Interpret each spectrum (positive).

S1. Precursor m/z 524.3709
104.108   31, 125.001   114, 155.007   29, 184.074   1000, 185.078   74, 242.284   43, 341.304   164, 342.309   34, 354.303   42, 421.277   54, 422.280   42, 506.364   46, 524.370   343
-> lysophosphatidylcholine; LPC 18:0; C26H54NO7P; [M+H]+. The spectrum gives chain length, not branching or attachment site. tR 7.8 min.

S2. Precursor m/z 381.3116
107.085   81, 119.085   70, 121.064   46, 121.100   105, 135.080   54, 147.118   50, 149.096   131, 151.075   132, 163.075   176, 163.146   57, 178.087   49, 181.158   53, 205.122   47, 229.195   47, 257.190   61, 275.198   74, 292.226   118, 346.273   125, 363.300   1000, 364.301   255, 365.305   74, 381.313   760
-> Best ion formula, uncertain: C22H41N2O3+. tR 5.1 min.

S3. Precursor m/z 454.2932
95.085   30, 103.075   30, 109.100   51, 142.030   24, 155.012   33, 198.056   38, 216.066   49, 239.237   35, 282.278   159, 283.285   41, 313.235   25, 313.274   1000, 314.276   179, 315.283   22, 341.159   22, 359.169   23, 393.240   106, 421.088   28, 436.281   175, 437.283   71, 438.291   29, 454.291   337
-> Fragments are those of a lysophosphatidylethanolamine. Mass fits LPE 16:0, C21H44NO7P, as [M+H]+. tR 6.8 min.

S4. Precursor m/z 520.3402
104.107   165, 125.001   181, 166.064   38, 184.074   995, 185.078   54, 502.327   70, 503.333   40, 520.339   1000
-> [M+H]+ of LPC 18:2, C26H50NO7P (rule-based lipid annotation). The chain is known only by its carbons and double bonds. tR 6.5 min.

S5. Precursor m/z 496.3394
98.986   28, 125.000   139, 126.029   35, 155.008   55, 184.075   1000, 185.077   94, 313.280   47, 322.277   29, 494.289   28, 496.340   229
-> Ion formula C24H51NO7P+; adduct and structure open. Likely class: Glycerophospholipids. tR 6.7 min.

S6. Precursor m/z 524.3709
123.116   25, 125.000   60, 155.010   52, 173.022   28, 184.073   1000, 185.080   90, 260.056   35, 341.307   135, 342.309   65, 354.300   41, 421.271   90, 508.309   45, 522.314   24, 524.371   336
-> Ion formula C26H55NO7P+; adduct and structure open. Likely class: Glycerophospholipids. tR 7.8 min.

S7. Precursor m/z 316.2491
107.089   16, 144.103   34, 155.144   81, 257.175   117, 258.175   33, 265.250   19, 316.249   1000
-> Ion formula C17H34NO4+; adduct and structure open. Likely class: Fatty Acyls. tR 5.0 min.

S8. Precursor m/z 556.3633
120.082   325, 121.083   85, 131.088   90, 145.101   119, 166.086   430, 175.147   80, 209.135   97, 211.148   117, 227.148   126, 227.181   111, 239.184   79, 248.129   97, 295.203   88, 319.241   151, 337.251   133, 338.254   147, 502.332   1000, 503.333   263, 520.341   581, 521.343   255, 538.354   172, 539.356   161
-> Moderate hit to Phe-CA, CC(CCC(=O)NC(Cc1ccccc1)C(=O)O)C1CCC2C3C(O)CC4CC(O)CCC4(C)C3CC(O)C12C; C33H49NO6 as [M+H]+. The formula is firmer than the structure. The spectrum does not separate it from Phe-gMCA (CC(CCC(=O)NC(Cc1ccccc1)C(=O)O)C1CCC2C3C(O)C(O)C4CC(O)CCC4(C)C3CCC12C). tR 5.5 min.

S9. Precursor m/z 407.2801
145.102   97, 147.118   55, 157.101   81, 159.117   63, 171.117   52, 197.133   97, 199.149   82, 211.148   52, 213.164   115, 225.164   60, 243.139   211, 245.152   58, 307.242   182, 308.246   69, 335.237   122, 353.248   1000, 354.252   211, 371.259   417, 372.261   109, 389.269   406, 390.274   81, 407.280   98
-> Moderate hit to 3-alpha-7-beta-12-keto, CC(CCC(=O)O)C1CCC2C3C(O)CC4CC(O)CCC4(C)C3CC(=O)C12C; C24H38O5 as [M+H]+. The formula is firmer than the structure. Class: Lipids and lipid-like molecules > Steroids and steroid derivatives. tR 5.0 min.

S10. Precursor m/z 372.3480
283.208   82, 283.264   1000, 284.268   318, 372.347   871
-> Ion formula C22H46NO3+; adduct and structure open. tR 7.7 min.

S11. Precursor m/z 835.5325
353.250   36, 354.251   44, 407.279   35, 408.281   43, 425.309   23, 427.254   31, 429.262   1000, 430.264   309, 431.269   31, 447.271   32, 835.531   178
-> Ion formula C48H76NaO10+; adduct and structure open. Likely class: Steroids and steroid derivatives. tR 5.0 min.

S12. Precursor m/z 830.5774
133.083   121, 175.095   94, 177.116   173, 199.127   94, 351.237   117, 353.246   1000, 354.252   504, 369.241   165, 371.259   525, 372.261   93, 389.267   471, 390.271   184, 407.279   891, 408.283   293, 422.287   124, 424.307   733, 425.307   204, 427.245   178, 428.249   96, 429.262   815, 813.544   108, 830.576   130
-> Ion formula C48H80NO10+; adduct and structure open. This ion alone may not settle the call. tR 5.0 min.

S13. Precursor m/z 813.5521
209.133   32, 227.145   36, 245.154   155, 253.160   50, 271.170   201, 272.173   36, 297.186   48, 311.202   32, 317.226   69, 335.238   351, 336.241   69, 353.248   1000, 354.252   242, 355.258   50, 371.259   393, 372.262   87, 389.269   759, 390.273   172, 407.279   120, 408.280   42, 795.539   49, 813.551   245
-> Ion formula C48H77O10+; adduct and structure open. Likely class: Steroids and steroid derivatives. tR 4.9 min.

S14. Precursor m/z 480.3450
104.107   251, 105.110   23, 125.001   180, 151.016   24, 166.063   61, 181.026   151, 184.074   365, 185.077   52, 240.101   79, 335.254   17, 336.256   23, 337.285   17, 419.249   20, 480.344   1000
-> Ion C24H51NO6P+, likely [M+H]+ of C24H50NO6P; structure open. Likely class: Glycerophospholipids. tR 7.2 min.

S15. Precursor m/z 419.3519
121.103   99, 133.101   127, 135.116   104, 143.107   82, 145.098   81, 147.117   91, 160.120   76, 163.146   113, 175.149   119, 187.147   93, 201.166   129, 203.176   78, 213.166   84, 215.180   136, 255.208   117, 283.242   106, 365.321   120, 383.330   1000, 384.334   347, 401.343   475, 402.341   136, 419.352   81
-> Ion formula C27H47O3+; adduct and structure open. Likely class: Steroids and steroid derivatives. tR 5.8 min.

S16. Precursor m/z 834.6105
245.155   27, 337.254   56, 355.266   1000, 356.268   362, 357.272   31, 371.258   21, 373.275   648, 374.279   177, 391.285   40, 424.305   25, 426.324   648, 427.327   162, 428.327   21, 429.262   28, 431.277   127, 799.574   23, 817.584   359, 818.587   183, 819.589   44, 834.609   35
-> Ion formula C48H84NO10+; adduct and structure open. Likely class: Steroids and steroid derivatives. tR 5.2 min.

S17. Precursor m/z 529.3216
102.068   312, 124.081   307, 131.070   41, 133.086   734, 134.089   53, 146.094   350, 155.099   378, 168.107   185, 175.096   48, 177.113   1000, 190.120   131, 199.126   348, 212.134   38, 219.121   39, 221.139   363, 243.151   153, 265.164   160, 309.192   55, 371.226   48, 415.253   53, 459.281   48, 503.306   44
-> Ion formula C24H49O12+; adduct and structure open. This ion alone may not settle the call. tR 4.8 min.

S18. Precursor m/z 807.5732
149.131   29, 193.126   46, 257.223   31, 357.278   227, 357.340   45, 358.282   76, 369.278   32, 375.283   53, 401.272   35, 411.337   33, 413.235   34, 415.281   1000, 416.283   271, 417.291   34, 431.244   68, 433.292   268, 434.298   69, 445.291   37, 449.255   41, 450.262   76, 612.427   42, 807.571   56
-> Ion formula C48H80NaO8+; adduct and structure open. Likely class: Steroids and steroid derivatives. tR 5.9 min.

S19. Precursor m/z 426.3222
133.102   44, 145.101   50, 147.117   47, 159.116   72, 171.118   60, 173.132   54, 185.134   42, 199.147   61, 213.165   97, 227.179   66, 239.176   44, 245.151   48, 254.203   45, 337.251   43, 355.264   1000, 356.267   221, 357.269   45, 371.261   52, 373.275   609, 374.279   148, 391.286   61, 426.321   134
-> [M+NH4]+, C24H40O5, CC(CCC(=O)O)C1CCC2C3C(O)CC4CC(O)CCC4(C)C3CC(O)C12C, cholic acid [level 2] A positional isomer or stereoisomer could give the same spectrum. Belongs to Lipids and lipid-like molecules / Steroids and steroid derivatives. May be an in-source fragment of S16. tR 5.2 min.

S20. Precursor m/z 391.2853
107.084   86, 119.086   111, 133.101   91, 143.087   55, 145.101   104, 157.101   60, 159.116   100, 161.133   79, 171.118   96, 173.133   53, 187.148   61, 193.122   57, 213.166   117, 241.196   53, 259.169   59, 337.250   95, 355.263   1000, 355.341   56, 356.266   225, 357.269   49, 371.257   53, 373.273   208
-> Ion formula C24H39O4+; adduct and structure open. Likely class: Steroids and steroid derivatives. tR 5.2 min.

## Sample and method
Source: Homo sapiens
Acquired on: maXis
Study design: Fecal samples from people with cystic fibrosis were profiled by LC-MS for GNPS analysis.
Material: feces
Clinical group: cystic fibrosis
Study: CF Fecal study
